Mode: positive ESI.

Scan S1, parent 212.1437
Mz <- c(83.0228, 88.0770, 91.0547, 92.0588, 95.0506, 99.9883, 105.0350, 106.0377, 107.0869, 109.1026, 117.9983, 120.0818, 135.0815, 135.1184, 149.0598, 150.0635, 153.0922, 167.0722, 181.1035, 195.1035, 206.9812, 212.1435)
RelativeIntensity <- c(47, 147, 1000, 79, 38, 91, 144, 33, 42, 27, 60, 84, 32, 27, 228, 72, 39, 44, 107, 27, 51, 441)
ion <- c(NA, NA, "C7H7+", NA, NA, NA, NA, NA, "C8H11+", NA, NA, "C8H10N+ (C7H8 lost)", NA, NA, NA, NA, NA, NA, NA, NA, NA, "precursor")
Call: Ion formula C15H18N+; adduct and structure open. Confidence 0.95. tR 154 s.

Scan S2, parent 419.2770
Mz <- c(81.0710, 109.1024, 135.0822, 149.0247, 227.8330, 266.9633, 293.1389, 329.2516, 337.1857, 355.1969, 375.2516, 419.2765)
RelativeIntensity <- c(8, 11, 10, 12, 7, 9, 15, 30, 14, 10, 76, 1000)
ion <- c("C6H9+", "C8H13+", NA, "C8H5O3+", NA, NA, NA, NA, NA, NA, "C21H36NaO4+ (C2H4O lost)", "precursor")
Call: Ion C23H40NaO5+, likely [M+Na]+ of C23H40O5; structure open. This ion alone may not settle the call. Confidence 0.92. tR 330 s.

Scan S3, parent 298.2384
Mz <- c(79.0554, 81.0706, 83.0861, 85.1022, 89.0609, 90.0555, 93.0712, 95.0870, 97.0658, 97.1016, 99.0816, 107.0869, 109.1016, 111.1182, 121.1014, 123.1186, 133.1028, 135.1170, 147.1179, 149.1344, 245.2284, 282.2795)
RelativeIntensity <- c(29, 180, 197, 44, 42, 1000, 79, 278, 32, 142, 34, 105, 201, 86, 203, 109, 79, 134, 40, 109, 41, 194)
ion <- c("C6H7+", "C6H9+", "C6H11+", "C6H13+", NA, "C3H8NO2+", "C7H9+", NA, "C6H9O+", "C7H13+", "C6H11O+", "C8H11+", "C8H13+", "C8H15+", "C9H13+", NA, NA, "C10H15+", "C11H15+", NA, NA, NA)
Call: Lipid FA 14:1 amide of alanine (C17H31NO3, [M+H]+), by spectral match. The chain is known only by its carbons and double bonds. tR 315 s.

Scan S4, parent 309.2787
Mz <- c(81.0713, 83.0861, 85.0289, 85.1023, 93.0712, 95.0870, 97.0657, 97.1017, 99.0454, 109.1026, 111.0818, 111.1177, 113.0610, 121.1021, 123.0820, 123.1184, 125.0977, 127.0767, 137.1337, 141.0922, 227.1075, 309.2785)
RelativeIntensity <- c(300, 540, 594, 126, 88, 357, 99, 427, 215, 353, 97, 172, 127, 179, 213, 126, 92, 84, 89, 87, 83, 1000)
ion <- c(NA, "C6H11+", "C4H5O2+", "C6H13+", "C7H9+", NA, "C6H9O+", "C7H13+", "C5H7O2+", "C8H13+", "C7H11O+", "C8H15+", "C6H9O2+", "C9H13+", NA, "C9H15+", NA, "C7H11O2+", "C10H17+", "C8H13O2+", NA, "precursor")
Call: Ion formula C20H37O2+; adduct and structure open. Confidence 1.00. tR 355 s.

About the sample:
Listed for the study as a whole: Homo sapiens, environmental samples
Instrument: Orbitrap (Q-Exactive)
Preparation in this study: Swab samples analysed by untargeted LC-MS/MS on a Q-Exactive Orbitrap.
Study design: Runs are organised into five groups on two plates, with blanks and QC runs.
Material: swab
